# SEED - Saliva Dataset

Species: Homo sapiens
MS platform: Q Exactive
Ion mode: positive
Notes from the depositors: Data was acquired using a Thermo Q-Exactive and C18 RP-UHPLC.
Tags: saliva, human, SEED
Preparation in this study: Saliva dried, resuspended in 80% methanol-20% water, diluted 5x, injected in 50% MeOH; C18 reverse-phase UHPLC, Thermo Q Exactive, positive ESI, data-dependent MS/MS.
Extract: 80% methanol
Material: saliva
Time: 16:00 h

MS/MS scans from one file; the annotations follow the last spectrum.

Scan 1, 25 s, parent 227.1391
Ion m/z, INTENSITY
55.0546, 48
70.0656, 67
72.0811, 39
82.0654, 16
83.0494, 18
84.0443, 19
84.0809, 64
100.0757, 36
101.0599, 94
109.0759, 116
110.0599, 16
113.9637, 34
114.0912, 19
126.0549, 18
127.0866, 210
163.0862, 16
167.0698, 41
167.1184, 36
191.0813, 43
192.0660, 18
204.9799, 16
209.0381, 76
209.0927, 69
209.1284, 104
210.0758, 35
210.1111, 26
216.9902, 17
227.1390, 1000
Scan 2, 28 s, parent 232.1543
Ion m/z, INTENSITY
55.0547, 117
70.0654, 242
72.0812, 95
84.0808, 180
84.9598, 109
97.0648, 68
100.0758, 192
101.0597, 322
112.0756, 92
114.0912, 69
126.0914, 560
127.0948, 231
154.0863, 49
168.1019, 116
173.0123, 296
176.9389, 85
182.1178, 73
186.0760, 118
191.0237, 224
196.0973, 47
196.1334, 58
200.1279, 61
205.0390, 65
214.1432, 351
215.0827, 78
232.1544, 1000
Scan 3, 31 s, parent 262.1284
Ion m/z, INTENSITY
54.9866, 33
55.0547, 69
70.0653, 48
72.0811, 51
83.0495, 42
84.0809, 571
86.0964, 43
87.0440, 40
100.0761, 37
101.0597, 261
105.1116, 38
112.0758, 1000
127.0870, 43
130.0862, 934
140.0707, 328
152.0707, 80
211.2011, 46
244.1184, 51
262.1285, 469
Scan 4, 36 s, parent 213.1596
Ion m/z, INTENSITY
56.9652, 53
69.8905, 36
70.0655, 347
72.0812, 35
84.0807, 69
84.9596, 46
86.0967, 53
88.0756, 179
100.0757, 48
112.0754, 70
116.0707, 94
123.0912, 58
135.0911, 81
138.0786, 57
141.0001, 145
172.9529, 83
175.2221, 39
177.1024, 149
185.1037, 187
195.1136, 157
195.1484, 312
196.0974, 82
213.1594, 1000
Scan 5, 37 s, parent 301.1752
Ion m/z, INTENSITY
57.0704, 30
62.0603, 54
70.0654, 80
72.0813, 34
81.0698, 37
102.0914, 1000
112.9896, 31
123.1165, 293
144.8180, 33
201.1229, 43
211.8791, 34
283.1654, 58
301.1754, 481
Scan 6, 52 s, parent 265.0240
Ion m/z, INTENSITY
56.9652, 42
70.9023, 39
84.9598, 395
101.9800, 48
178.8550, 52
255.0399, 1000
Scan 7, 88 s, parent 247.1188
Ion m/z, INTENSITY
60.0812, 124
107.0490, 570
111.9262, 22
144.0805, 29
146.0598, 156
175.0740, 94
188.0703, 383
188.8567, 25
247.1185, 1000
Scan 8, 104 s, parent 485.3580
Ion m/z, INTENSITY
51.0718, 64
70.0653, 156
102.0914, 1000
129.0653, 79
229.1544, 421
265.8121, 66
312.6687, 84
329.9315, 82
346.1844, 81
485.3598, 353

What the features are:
1 (227.1391): Ion formula C11H19N2O3+; adduct and structure open. (p = 0.95).
Peaks: 55.0546 C4H7+ | 70.0656 C4H8N+ | 72.0811 C4H10N+ | 82.0654 C5H8N+ | 83.0494 C5H7O+ | 84.0443 C4H6NO+ | 84.0809 C5H10N+ | 100.0757 C5H10NO+ | 101.0599 C5H9O2+ | 109.0759 C6H9N2+ | 110.0599 C6H8NO+ | 114.0912 C6H12NO+ | 126.0549 C6H8NO2+ | 127.0866 C6H11N2O+ | 163.0862 C9H11N2O+ loss of C2H8O2 | 167.0698 C9H11O3+ loss of C2H8N2 | 167.1184 C9H15N2O+ loss of C2H4O2 | 209.1284 C11H17N2O2+ loss of H2O | 227.1390 precursor
2 (232.1543): Ion formula C11H22NO4+; adduct and structure open. (p = 0.93).
Peaks: 55.0547 C4H7+ | 70.0654 C4H8N+ | 72.0812 C4H10N+ | 84.0808 C5H10N+ | 97.0648 C6H9O+ | 100.0758 C5H10NO+ | 101.0597 C5H9O2+ | 112.0756 C6H10NO+ | 114.0912 C6H12NO+ | 126.0914 C7H12NO+ | 154.0863 C8H12NO2+ loss of C3H10O2 | 168.1019 C9H14NO2+ loss of C2H8O2 | 182.1178 C10H16NO2+ loss of CH6O2 | 196.1334 C11H18NO2+ loss of 2 H2O | 200.1279 C10H18NO3+ loss of CH4O | 214.1432 C11H20NO3+ loss of H2O | 232.1544 precursor
3 (262.1284): Ion C11H20NO6+, likely [M+H]+ of C11H19NO6; structure open. Likely class: Carboxylic acids and derivatives. (p = 0.96).
Peaks: 55.0547 C4H7+ | 70.0653 C4H8N+ | 72.0811 C4H10N+ | 83.0495 C5H7O+ | 84.0809 C5H10N+ | 86.0964 C5H12N+ | 101.0597 C5H9O2+ | 112.0758 C6H10NO+ | 130.0862 C6H12NO2+ | 140.0707 C7H10NO2+ | 152.0707 C8H10NO2+ | 244.1184 C11H18NO5+ loss of H2O | 262.1285 precursor
4 (213.1596): Ion formula C11H21N2O2+; adduct and structure open. (p = 0.94).
Peaks: 70.0655 C4H8N+ | 72.0812 C4H10N+ | 84.0807 C5H10N+ | 86.0967 C5H12N+ | 88.0756 C4H10NO+ | 100.0757 C5H10NO+ | 112.0754 C6H10NO+ | 116.0707 C5H10NO2+ loss of C6H11N | 123.0912 C7H11N2+ loss of C4H10O2 | 135.0911 C8H11N2+ loss of C3H10O2 | 138.0786 C7H10N2O+• | 195.1484 C11H19N2O+ loss of H2O | 213.1594 precursor
5 (301.1752): Ion formula probably C14H25N2O5+.
Peaks: 62.0603 C2H8NO+ | 70.0654 C4H8N+ | 102.0914 C5H12NO+ | 123.1165 C9H15+ | 201.1229 C9H17N2O3+ | 283.1654 C14H23N2O4+ loss of H2O | 301.1754 precursor
Candidates for C14H24N2O5 [M+H]+, with the chance of each: 2,4-bis(2,2-dimethylpropanoylamino)-4-oxobutanoic acid, CC(C)(C)C(=O)NC(=O)CC(NC(=O)C(C)(C)C)C(=O)O, p=13% | not listed, p=87%
6 (265.0240): Unassigned.
7 (247.1188): Ion formula probably C12H15N4O2+.
Peaks: 60.0812 C3H10N+ | 107.0490 C7H7O+ | 144.0805 C10H10N+ | 146.0598 C9H8NO+ | 175.0740 C9H9N3O+• | 188.0703 C11H10NO2+ loss of CH5N3 | 247.1185 precursor
8 (485.3580): Ion C26H49N2O6+, likely [M+H]+ of C26H48N2O6; structure open. (p = 0.95).
Peaks: 70.0653 C4H8N+ | 102.0914 C5H12NO+ | 129.0653 C5H9N2O2+ | 229.1544 C11H21N2O3+ | 485.3598 precursor
Candidates for C26H48N2O6 [M+H]+, with the chance of each: CC1(C)CC(OC(=O)CCC(=O)OC2CC(C)(C)N(CCO)C(C)(C)C2)CC(C)(C)N1CCO, p=45% | CC(O)N1C(C)(C)CC(OC(=O)CCC(=O)OC2CC(C)(C)N(C(C)O)C(C)(C)C2)CC1(C)C, p=16% | CCON1C(C)(C)CC(OC(=O)CCC(=O)OC2CC(C)(C)N(OCC)C(C)(C)C2)CC1(C)C, p=13% | CC1(C)CC(C(CC(=O)O)(C(=O)O)C2CC(C)(C)N(CCO)C(C)(C)C2)CC(C)(C)N1CCO, p=4% | not listed, p=22%
